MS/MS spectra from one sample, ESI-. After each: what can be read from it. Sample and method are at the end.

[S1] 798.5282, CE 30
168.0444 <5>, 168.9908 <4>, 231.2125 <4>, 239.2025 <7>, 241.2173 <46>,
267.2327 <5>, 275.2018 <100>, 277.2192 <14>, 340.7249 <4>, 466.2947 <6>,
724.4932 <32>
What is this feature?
[M+CH3COO]- of PC 15:0_18:4, C41H74NO8P (rule-based lipid annotation). Retention time: 7.4 min.
Assigned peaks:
- 168.9908 C3H6O6P-
- 231.2125 C17H27-
- 239.2025 C15H27O2-
- 241.2173 C15H29O2-
- 267.2327 C17H31O2-
- 275.2018 C18H27O2-
- 466.2947 C22H45NO7P-
- 724.4932 C40H71NO8P- loss of C3H6O2

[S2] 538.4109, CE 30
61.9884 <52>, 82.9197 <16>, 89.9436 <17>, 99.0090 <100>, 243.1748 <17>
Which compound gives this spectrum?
The ion is best explained as C31H56NO6-. Retention time: 6.8 min.
Assigned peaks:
- 99.0090 C4H3O3-
- 243.1748 C17H23O-

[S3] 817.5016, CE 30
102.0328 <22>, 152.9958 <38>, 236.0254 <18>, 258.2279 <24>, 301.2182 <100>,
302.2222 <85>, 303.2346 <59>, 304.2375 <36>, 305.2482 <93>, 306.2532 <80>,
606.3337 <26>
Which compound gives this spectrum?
Lipid: PG 40:8 (C46H75O10P, [M-H]-). Retention time: 7.0 min.
Assigned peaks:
- 152.9958 C3H6O5P-
- 301.2182 C20H29O2-
- 305.2482 C20H33O2-
- 606.3337 C33H51O8P-•

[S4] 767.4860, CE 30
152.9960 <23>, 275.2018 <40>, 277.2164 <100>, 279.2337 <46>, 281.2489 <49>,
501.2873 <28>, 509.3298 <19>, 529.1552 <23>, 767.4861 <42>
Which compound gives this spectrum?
[M-H]- of PG 36:5, C42H73O10P (rule-based lipid annotation). Sum composition; the individual chains are not resolved. Retention time: 7.1 min.
Assigned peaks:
- 152.9960 C3H6O5P-
- 275.2018 C18H27O2-
- 277.2164 C18H29O2-
- 279.2337 C18H31O2-
- 281.2489 C18H33O2-
- 767.4861 precursor

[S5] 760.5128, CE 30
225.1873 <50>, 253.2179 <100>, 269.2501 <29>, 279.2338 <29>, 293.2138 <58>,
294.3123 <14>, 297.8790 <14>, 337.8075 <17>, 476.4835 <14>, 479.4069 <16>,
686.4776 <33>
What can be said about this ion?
PC 14:1_16:1, C38H72NO8P, [M+CH3COO]-; phosphatidylcholine by its class-specific fragments. Chain lengths come from the fragments; sn-positions and double-bond positions are open. Retention time: 7.1 min.
Assigned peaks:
- 253.2179 C16H29O2-
- 279.2338 C18H31O2-
- 476.4835 C32H62NO-
- 686.4776 C37H69NO8P- loss of C3H6O2

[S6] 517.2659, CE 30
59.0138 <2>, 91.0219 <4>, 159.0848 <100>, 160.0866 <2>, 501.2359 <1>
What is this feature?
Formula C26H46O6S2 ([M-H]-), rings plus double bonds: 4. No structure assigned. Retention time: 6.8 min.
Assigned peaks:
- 159.0848 C8H15OS-

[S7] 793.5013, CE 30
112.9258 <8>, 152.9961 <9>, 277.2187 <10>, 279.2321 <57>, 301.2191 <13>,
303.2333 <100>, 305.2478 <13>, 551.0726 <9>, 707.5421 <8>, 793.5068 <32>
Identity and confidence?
Head-group and chain ions give phosphatidylglycerol (or its isomer BMP): PG 18:2_20:4, C44H75O10P, [M-H]-. Retention time: 7.3 min.
Assigned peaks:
- 152.9961 C3H6O5P-
- 279.2321 C18H31O2-
- 303.2333 C20H31O2-
- 305.2478 C20H33O2-
- 793.5068 precursor

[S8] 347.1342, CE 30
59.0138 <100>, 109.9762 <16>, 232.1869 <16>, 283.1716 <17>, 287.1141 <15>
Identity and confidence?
Ion formula C15H23O9-; adduct and structure open. Retention time: 6.7 min.
Assigned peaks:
- 59.0138 C2H3O2-
- 287.1141 C13H19O7- loss of C2H4O2

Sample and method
Sample origin: Caenorhabditis elegans
Mass spectrometer: Thermo Orbitrap ID-X Tribrid
Sample: time: day 1 adult; genotype: osm-8(dr170) mutant; method: negative mode lipidomics, C18; material: whole worms (day 1 adults); medium: NGM plates with OP50, 51 mM NaCl; sample source: C.Elegans tissue
Data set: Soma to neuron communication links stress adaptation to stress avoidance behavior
